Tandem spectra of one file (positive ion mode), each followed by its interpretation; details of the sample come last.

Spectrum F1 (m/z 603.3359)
185.0424,148[C6H10NaO5+] 203.0528,179[C6H12NaO6+] 441.1544,6 441.2829,626[C22H42NaO7+] 603.3360,1000[C28H52NaO12+ (precursor)]
Which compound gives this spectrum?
C28H52NaO12+; most likely C28H52O12 as [M+Na]+. No structure assigned. Estimated probability 0.98. RT 298 s.

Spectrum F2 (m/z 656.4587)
75.0444,416[C3H7O2+] 85.1014,341[C6H13+] 87.0443,208[C4H7O2+] 93.0548,154[C3H9O3+] 97.0286,1000[C5H5O2+] 99.1167,67[C7H15+] 115.0391,354[C5H7O3+] 145.0500,107[C6H9O4+]
153.0549,462[C8H9O3+] 155.0706,132[C8H11O3+] 171.0658,193[C8H11O4+] 189.0757,188[C8H13O5+] 191.0918,250[C8H15O5+] 207.0865,153[C8H15O6+] 225.0974,234[C8H17O7+] 327.3258,140[C21H43O2+]
423.3479,127 477.3789,558[C26H53O7+]
What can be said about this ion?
C32H66NO12+; most likely C32H62O12 as [M+NH4]+. No structure assigned. Estimated probability 0.98. RT 335 s.

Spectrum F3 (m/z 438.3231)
79.0544,15 81.0701,87[C6H9+] 93.0700,34 95.0856,70[C7H11+] 107.0856,49[C8H11+] 109.1013,44[C8H13+] 121.1013,37 123.1168,42
135.1168,27 137.1325,35 149.0456,15 149.1327,37 163.1483,22 166.0725,944[C6H8N5O+] 167.0566,42 178.0724,366[C7H8N5O+]
314.1979,12 438.3231,1000[C26H40N5O+ (precursor)]
Identity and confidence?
C26H40N5O+; most likely C26H39N5O as [M+H]+. No structure assigned. Likely class: Prenol lipids. Estimated probability 0.98. RT 313 s.
Possible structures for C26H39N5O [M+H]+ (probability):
  C=C1CCC2C(C)(C)CCCC2(C)C1CCC(C)=CCn1c(=O)n(C)c2ncnc(N)c21: 0.10
  CC(=CCn1c(=O)n(C)c2ncnc(N)c21)CCC1(C)C(C)CCC2(C)C(C)=CCCC21: 0.09
  C=C1CCC2C(C)(C)CCCC2(C)C1CCC(C)=CCn1c[n+](C)c2ncnc(N[O-])c21: 0.04
  other: 0.77

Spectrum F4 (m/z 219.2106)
79.0545,178[C6H7+] 81.0701,316[C6H9+] 83.0857,67[C6H11+] 91.0541,21 93.0700,298[C7H9+] 95.0856,266[C7H11+] 97.1009,20 107.0856,354[C8H11+]
109.1014,138[C8H13+] 112.0221,18 121.1013,1000 123.1169,128 135.1169,660[C10H15+ loss of C6H12] 137.1327,99[C10H17+ loss of C6H10] 149.1326,254[C11H17+ loss of C5H10] 163.1486,99[C12H19+ loss of C4H8]
177.1641,67[C13H21+ loss of C3H6] 219.2110,999[C16H27+ (precursor)]
Annotation?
The ion is C16H27+. May be an in-source fragment. Estimated probability 0.99. RT 292 s.

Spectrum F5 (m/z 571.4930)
79.0545,236[C6H7+] 81.0702,892[C6H9+] 83.0857,240[C6H11+] 93.0699,388[C7H9+] 95.0856,1000[C7H11+] 97.1011,286[C7H13+] 107.0856,465[C8H11+] 109.1014,678[C8H13+]
121.1013,700 123.1170,274 125.0964,227[C8H13O+] 135.1169,666[C10H15+] 145.1013,214[C11H13+] 149.1327,425[C11H17+] 163.1483,194[C12H19+] 481.4421,302[C34H57O+ loss of H10O5]
499.4513,867[C34H59O2+ loss of H8O4] 517.4626,762[C34H61O3+ loss of 3 H2O]
What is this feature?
C34H67O6+; most likely C34H66O6 as [M+H]+. No structure assigned. Estimated probability 0.93. RT 283 s.

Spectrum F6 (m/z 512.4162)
87.0443,29 89.0599,1000[C4H9O2+] 107.0711,23 133.0860,815[C6H13O3+] 177.1125,197[C8H17O4+] 195.1212,21 221.1391,39 239.1494,38
283.1753,34 327.2020,488[C14H31O8+]
What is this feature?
C26H58NO8+; most likely C26H54O8 as [M+NH4]+. No structure assigned. Likely class: Organooxygen compounds. Estimated probability 0.96. RT 337 s.
Possible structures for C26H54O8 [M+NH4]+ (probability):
  Dodecylheptaglycol, CCCCCCCCCCCCOCCOCCOCCOCCOCCOCCOCCO: 0.30
  CCCCCCCCCCC(C)OCCOCCOCCOCCOCCOCCOCCO (in silico): 0.05
  other: 0.65

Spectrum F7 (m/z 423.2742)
79.0545,504[C6H7+] 81.0702,821[C6H9+] 93.0701,746[C7H9+] 95.0857,682[C7H11+] 97.0285,1000[C5H5O2+] 99.0442,521[C5H7O2+] 105.0699,424[C8H9+] 107.0857,531[C8H11+]
109.1014,354[C8H13+] 119.0856,408[C9H11+] 121.1012,874 127.0391,560[C6H7O3+] 131.0856,354[C10H11+] 133.1009,377[C10H13+] 135.1168,529[C10H15+] 145.1009,365[C11H13+]
159.1169,350[C12H15+] 261.2213,661[C18H29O+]
Which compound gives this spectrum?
The ion is C24H39O6+. Estimated probability 0.98. RT 277 s.

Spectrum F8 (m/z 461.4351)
79.0546,126[C6H7+] 81.0701,796[C6H9+] 83.0858,360[C6H11+] 93.0700,207[C7H9+] 95.0857,1000[C7H11+] 97.1014,241[C7H13+] 107.0854,125[C8H11+] 109.1013,686[C8H13+]
111.1168,141[C8H15+] 119.0855,113[C9H11+] 121.1014,495 123.1170,373 135.1170,274[C10H15+] 137.1325,118[C10H17+] 147.1165,86[C11H15+] 149.1326,119[C11H17+]
425.4150,290[C31H53+ loss of 2 H2O] 443.4251,278[C31H55O+ loss of H2O]
Best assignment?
The ion is C31H57O2+. Estimated probability 0.99. RT 340 s.

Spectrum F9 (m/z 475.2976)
251.0470,765[C12H12O4P+] 307.1097,707[C16H20O4P+] 363.1724,1000[C20H28O4P+] 419.2349,163[C24H36O4P+ loss of C4H8]
Annotation?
C28H44O4P+; most likely C28H43O4P as [M+H]+. No structure assigned. Likely class: Organic phosphoric acids and derivatives. Estimated probability 0.99. RT 361 s.
Possible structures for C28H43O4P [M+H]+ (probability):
  bis(2,4-ditert-butylphenyl) hydrogen phosphate, CC(C)(C)c1ccc(OP(=O)(O)Oc2ccc(C(C)(C)C)cc2C(C)(C)C)c(C(C)(C)C)c1: 0.36
  other: 0.64

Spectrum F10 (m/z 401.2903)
81.0338,869[C5H5O+] 81.0703,482[C6H9+] 83.0858,575[C6H11+] 85.0286,755[C4H5O2+] 85.1014,682[C6H13+] 95.0857,1000[C7H11+] 97.0286,376[C5H5O2+] 97.1014,260[C7H13+]
99.0443,159[C5H7O2+] 109.0285,808[C6H5O2+] 109.1013,603[C8H13+] 123.1171,356 127.0392,888[C6H7O3+] 137.1330,105[C10H17+] 239.2372,492[C16H31O+] 257.2474,131[C16H33O2+]
383.2799,475[C22H39O5+ loss of H2O] 401.2910,302[C22H41O6+ (precursor)]
Which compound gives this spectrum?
The ion is C22H41O6+. Estimated probability 1.00. RT 298 s.

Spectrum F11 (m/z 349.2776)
75.0445,12 81.0008,44[CH5O2S+] 82.9452,15 85.1013,60[C6H13+] 121.0319,600[C4H9O2S+] 139.0425,1000[C4H11O3S+] 331.2670,242[C19H39O2S+ loss of H2O] 349.2776,546[C19H41O3S+ (precursor)]
What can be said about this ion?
C19H41O3S+ fits the precursor and fragments; [M+H]+ of C19H40O3S. Structure not assigned. RT 359 s.

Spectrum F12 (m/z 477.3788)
75.0444,352[C3H7O2+] 83.0860,65[C6H11+] 85.1014,306[C6H13+] 87.0443,137[C4H7O2+] 93.0548,97[C3H9O3+] 97.0286,1000[C5H5O2+] 101.0599,50[C5H9O2+] 103.0393,61[C4H7O3+]
115.0391,261[C5H7O3+] 133.0500,62[C5H9O4+] 145.0495,90[C6H9O4+] 153.0547,346[C8H9O3+] 155.0708,75[C8H11O3+] 171.0656,143[C8H11O4+] 189.0761,72[C8H13O5+] 191.0917,97[C8H15O5+]
207.0872,78[C8H15O6+] 225.0969,97[C8H17O7+]
Which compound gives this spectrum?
The ion is C26H53O7+. Likely class: Glycerolipids. Estimated probability 0.97. RT 334 s.

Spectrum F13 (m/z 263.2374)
81.0702,734[C6H9+] 83.0857,130[C6H11+] 93.0701,173[C7H9+] 95.0857,867[C7H11+] 107.0857,164[C8H11+] 109.1014,528[C8H13+] 119.0857,134[C9H11+] 121.1014,220
123.1169,279 133.1013,202[C10H13+] 135.1171,142[C10H15+] 147.1172,136[C11H15+] 149.1328,133[C11H17+] 161.1330,165[C12H17+] 165.1642,138[C12H21+ loss of C6H10O] 175.1485,124[C13H19+ loss of C5H12O]
245.2267,557[C18H29+ loss of H2O] 263.2373,1000[C18H31O+ (precursor)]
Identity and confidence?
The ion is C18H31O+. Likely class: Fatty Acyls. Estimated probability 1.00. RT 302 s.

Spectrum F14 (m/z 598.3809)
81.0338,189[C5H5O+] 81.0702,154[C6H9+] 83.0858,132[C6H11+] 85.0287,637[C4H5O2+] 85.1014,132[C6H13+] 95.0857,266[C7H11+] 97.0286,363[C5H5O2+] 97.1014,85[C7H13+]
99.0442,100[C5H7O2+] 109.0286,315[C6H5O2+] 109.1014,176[C8H13+] 123.1170,100 127.0391,992[C6H7O3+] 145.0498,379[C6H9O4+] 239.2373,523[C16H31O+] 257.2478,116[C16H33O2+]
383.2798,773 401.2904,1000[C22H41O6+]
Best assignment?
C28H56NO12+; most likely C28H52O12 as [M+NH4]+. No structure assigned. Estimated probability 0.96. RT 297 s.

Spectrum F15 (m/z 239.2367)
81.0701,525[C6H9+] 81.0938,42 83.0857,327[C6H11+] 85.1013,516[C6H13+] 89.0601,136 91.9040,79 95.0856,1000[C7H11+] 97.1014,166[C7H13+]
108.8751,43 109.1014,401[C8H13+] 123.1171,127 137.1320,65[C10H17+] 163.0754,91
Annotation?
The ion is C16H31O+. Likely class: Fatty Acyls. Estimated probability 1.00. RT 312 s.

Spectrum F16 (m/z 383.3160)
81.0702,952[C6H9+] 83.0857,213[C6H11+] 93.0702,182[C7H9+] 95.0857,1000[C7H11+] 97.1014,292[C7H13+] 107.0859,202[C8H11+] 109.1014,655[C8H13+] 121.1013,411
123.1169,419 133.1015,168[C10H13+] 135.1171,277[C10H15+] 137.1331,212[C10H17+] 147.1169,189[C11H15+] 161.1332,236[C12H17+] 175.1486,196[C13H19+] 273.2577,523[C20H33+]
291.2685,979[C20H35O+ loss of C3H8O3] 365.3051,618[C23H41O3+ loss of H2O]
Best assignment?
C23H43O4+; most likely C23H42O4 as [M+H]+. No structure assigned. Likely class: Glycerolipids. Estimated probability 0.91. RT 303 s.

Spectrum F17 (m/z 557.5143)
79.0545,122[C6H7+] 81.0701,1000[C6H9+] 83.0857,241[C6H11+] 85.0651,128[C5H9O+] 93.0700,309[C7H9+] 95.0856,939[C7H11+] 97.1014,234[C7H13+] 99.0806,115[C6H11O+]
107.0855,286[C8H11+] 109.1013,692[C8H13+] 121.1013,573 123.1168,360 135.1169,562[C10H15+] 149.1325,388[C11H17+] 163.1482,146[C12H19+] 467.4625,119[C34H59+ loss of H10O5]
485.4709,528[C34H61O+ loss of H8O4] 503.4829,675[C34H63O2+ loss of 3 H2O]
Best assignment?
C34H69O5+; most likely C34H68O5 as [M+H]+. No structure assigned. Estimated probability 0.97. RT 362 s.
Possible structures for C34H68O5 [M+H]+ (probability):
  2-[2,2,3,3-tetrakis(2-hydroxyethyl)cyclotetracosyl]ethanol, OCCC1CCCCCCCCCCCCCCCCCCCCCC(CCO)(CCO)C1(CCO)CCO: 0.27
  cyclotetratriacontane-1,1,2,2,3-pentol, OC1CCCCCCCCCCCCCCCCCCCCCCCCCCCCCCCC(O)(O)C1(O)O: 0.07
  [2,2,3,3-tetrakis(hydroxymethyl)cyclononacosyl]methanol, OCC1CCCCCCCCCCCCCCCCCCCCCCCCCCC(CO)(CO)C1(CO)CO: 0.06
  other: 0.60

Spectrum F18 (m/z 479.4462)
79.0545,107[C6H7+] 81.0701,761[C6H9+] 83.0857,345[C6H11+] 93.0700,190[C7H9+] 95.0857,1000[C7H11+] 97.1014,304[C7H13+] 105.0698,186[C8H9+] 107.0857,199[C8H11+]
109.1013,675[C8H13+] 111.1170,132[C8H15+] 121.1013,399 123.1170,243 133.1012,100[C10H13+] 135.1174,269[C10H15+] 137.1325,129[C10H17+] 149.1326,108[C11H17+]
425.4143,282[C31H53+ loss of 3 H2O] 443.4243,358[C31H55O+ loss of 2 H2O]
Best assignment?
The ion is C31H59O3+. Estimated probability 0.99. RT 340 s.

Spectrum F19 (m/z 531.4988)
79.0545,168[C6H7+] 81.0701,959[C6H9+] 83.0857,292[C6H11+] 85.0650,138[C5H9O+] 93.0700,265[C7H9+] 95.0856,1000[C7H11+] 97.1013,330[C7H13+] 107.0856,237[C8H11+]
109.1013,635[C8H13+] 121.1012,572 123.1169,334 135.1169,664[C10H15+] 137.1326,150[C10H17+] 149.1326,381[C11H17+] 163.1483,165[C12H19+] 441.4458,140[C32H57+ loss of H10O5]
459.4562,627[C32H59O+ loss of H8O4] 477.4669,870[C32H61O2+ loss of 3 H2O]
Which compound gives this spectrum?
C32H67O5+; most likely C32H66O5 as [M+H]+. No structure assigned. Estimated probability 0.95. RT 346 s.

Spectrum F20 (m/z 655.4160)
81.0340,76[C5H5O+] 81.0701,81[C6H9+] 82.0654,232[C5H8N+] 95.0492,79[C6H7O+] 109.1012,74[C8H13+] 119.0854,79[C9H11+] 148.1122,80[C10H14N+] 149.0963,113[C10H13O+]
162.0759,92[C6H12NO4+] 180.0870,1000[C6H14NO5+] 249.2222,174[C17H29O+] 266.2482,103[C17H32NO+] 306.2431,161[C19H32NO2+] 330.2794,84[C22H36NO+] 339.1595,68[C21H23O4+] 414.3371,250[C27H44NO2+]
430.3322,70[C27H44NO3+] 637.4102,99
What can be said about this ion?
The ion is C34H59N2O10+. Estimated probability 0.94. RT 296 s.

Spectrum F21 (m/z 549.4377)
81.0701,876[C6H9+] 83.0858,540[C6H11+] 93.0701,119[C7H9+] 95.0856,1000[C7H11+] 97.1013,673[C7H13+] 109.1014,666[C8H13+] 111.1170,364[C8H15+] 121.1014,394
123.1170,387 125.1328,99[C9H17+] 135.1170,376[C10H15+] 137.1326,187[C10H17+] 149.1328,147[C11H17+] 151.1485,102[C11H19+] 345.3520,441 363.3631,378
381.3711,220 399.3836,454[C25H51O3+]
Best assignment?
C30H61O8+; most likely C30H60O8 as [M+H]+. No structure assigned. Estimated probability 0.95. RT 337 s.

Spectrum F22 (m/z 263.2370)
81.0701,650[C6H9+] 83.0856,152[C6H11+] 93.0701,202[C7H9+] 95.0858,638[C7H11+] 105.0702,122[C8H9+] 107.0855,155[C8H11+] 109.1014,484[C8H13+] 119.0856,167[C9H11+]
121.1014,241 123.1168,208 133.1009,222[C10H13+] 135.1168,140[C10H15+] 147.1169,137[C11H15+] 161.1328,219[C12H17+] 163.1481,148[C12H19+] 175.1481,193[C13H19+ loss of C5H12O]
245.2263,617[C18H29+ loss of H2O] 263.2372,1000[C18H31O+ (precursor)]
What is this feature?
The ion is C18H31O+. Likely class: Fatty Acyls. Estimated probability 1.00. RT 278 s.

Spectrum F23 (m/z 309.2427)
79.0543,108[C6H7+] 81.0702,578[C6H9+] 83.0857,132[C6H11+] 91.0544,127[C7H7+] 93.0700,185[C7H9+] 95.0856,638[C7H11+] 105.0698,117[C8H9+] 107.0856,101[C8H11+]
109.1014,296[C8H13+] 119.0860,131[C9H11+] 121.1013,210 123.1166,130 133.1014,167[C10H13+] 135.1167,120[C10H15+] 137.1323,134[C10H17+] 161.1326,105[C12H17+]
217.1950,243[C16H25+ loss of C3H8O3] 309.2425,1000[C19H33O3+ (precursor)]
Identity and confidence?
The ion is C19H33O3+. Estimated probability 1.00. RT 273 s.

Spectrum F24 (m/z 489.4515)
79.0545,89[C6H7+] 81.0701,843[C6H9+] 83.0857,322[C6H11+] 93.0699,101[C7H9+] 95.0856,1000[C7H11+] 97.1013,369[C7H13+] 107.0854,91[C8H11+] 109.1013,667[C8H13+]
111.1169,188[C8H15+] 121.1013,268 123.1169,342 135.1168,230[C10H15+] 137.1324,161[C10H17+] 149.1324,115[C11H17+] 151.1483,99[C11H19+] 399.3987,148[C29H51+ loss of H10O5]
417.4092,254[C29H53O+ loss of H8O4] 435.4203,157[C29H55O2+ loss of 3 H2O]
Annotation?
C29H61O5+; most likely C29H60O5 as [M+H]+. No structure assigned. Likely class: Fatty Acyls. Estimated probability 0.98. RT 309 s.

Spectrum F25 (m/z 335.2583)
79.0545,98[C6H7+] 81.0702,512[C6H9+] 83.0858,97[C6H11+] 93.0700,187[C7H9+] 95.0856,491[C7H11+] 107.0855,166[C8H11+] 109.1014,270[C8H13+] 121.1011,192
123.1169,145 131.0858,115[C10H11+] 135.1170,179[C10H15+] 147.1167,93[C11H15+] 149.1327,115[C11H17+] 163.1482,94[C12H19+] 173.1328,117[C13H17+] 243.2110,183[C18H27+ loss of C3H8O3]
261.2216,192[C18H29O+ loss of C3H6O2] 335.2579,1000[C21H35O3+ (precursor)]
Best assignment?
The ion is C21H35O3+. Estimated probability 1.00. RT 285 s.

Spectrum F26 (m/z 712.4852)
75.0444,201[C3H7O2+] 85.0286,540[C4H5O2+] 86.0322,27 91.0391,479[C3H7O3+] 91.9024,27 91.9076,31 93.0547,947[C3H9O3+] 97.0286,253[C5H5O2+]
97.1011,41[C7H13+] 111.1169,44[C8H15+] 127.0390,423[C6H7O3+] 145.0498,666[C6H9O4+] 163.0604,1000[C6H11O5+] 255.1077,426[C9H19O8+] 464.9535,28
Which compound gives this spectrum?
C35H70NO13+; most likely C35H66O13 as [M+NH4]+. No structure assigned. Estimated probability 0.99. RT 327 s.

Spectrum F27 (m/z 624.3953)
81.0337,108[C5H5O+] 81.0700,82[C6H9+] 83.0859,66[C6H11+] 95.0855,109[C7H11+] 97.0287,251[C5H5O2+] 97.1015,48[C7H13+] 99.0442,498[C5H7O2+] 109.0285,263[C6H5O2+]
109.1015,56[C8H13+] 127.0391,1000[C6H7O3+] 145.0501,169[C6H9O4+] 230.2232,50 247.2408,58 265.2527,243[C18H33O+] 361.2746,63 373.2752,113
409.2963,115 427.3058,309[C24H43O6+]
What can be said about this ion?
C30H58NO12+; most likely C30H54O12 as [M+NH4]+. No structure assigned. Estimated probability 0.96. RT 311 s.

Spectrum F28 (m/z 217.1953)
79.0545,85[C6H7+] 81.0702,86[C6H9+] 91.0544,127[C7H7+] 93.0699,117[C7H9+] 95.0856,129[C7H11+] 105.0700,81[C8H9+] 107.0855,90[C8H11+] 109.1013,94[C8H13+]
119.0856,172[C9H11+ loss of C7H14] 121.1013,179 123.1167,62 133.1012,270[C10H13+ loss of C6H12] 135.1169,190[C10H15+ loss of C6H10] 147.1169,173[C11H15+ loss of C5H10] 149.1325,51[C11H17+ loss of C5H8] 161.1326,267[C12H17+ loss of C4H8]
175.1483,120[C13H19+ loss of C3H6] 217.1954,1000[C16H25+ (precursor)]
Identity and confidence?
The ion is C16H25+. Estimated probability 1.00. RT 277 s.

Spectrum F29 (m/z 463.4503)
79.0545,81[C6H7+] 81.0701,874[C6H9+] 83.0857,294[C6H11+] 93.0700,105[C7H9+] 95.0856,1000[C7H11+] 97.1013,292[C7H13+] 107.0858,87[C8H11+] 109.1013,567[C8H13+]
111.1171,135[C8H15+] 121.1013,231 123.1170,299 125.1327,49[C9H17+] 135.1168,185[C10H15+] 137.1326,116[C10H17+] 149.1325,89[C11H17+] 427.4306,100[C31H55+ loss of 2 H2O]
445.4403,226[C31H57O+ loss of H2O] 463.4517,186[C31H59O2+ (precursor)]
Identity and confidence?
The ion is C31H59O2+. Estimated probability 0.95. RT 351 s.

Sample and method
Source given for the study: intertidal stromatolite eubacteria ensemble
Mass spectrometer: Q Exactive
Preparation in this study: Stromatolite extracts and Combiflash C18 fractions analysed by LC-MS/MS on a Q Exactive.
Setting: intertidal pool
Project: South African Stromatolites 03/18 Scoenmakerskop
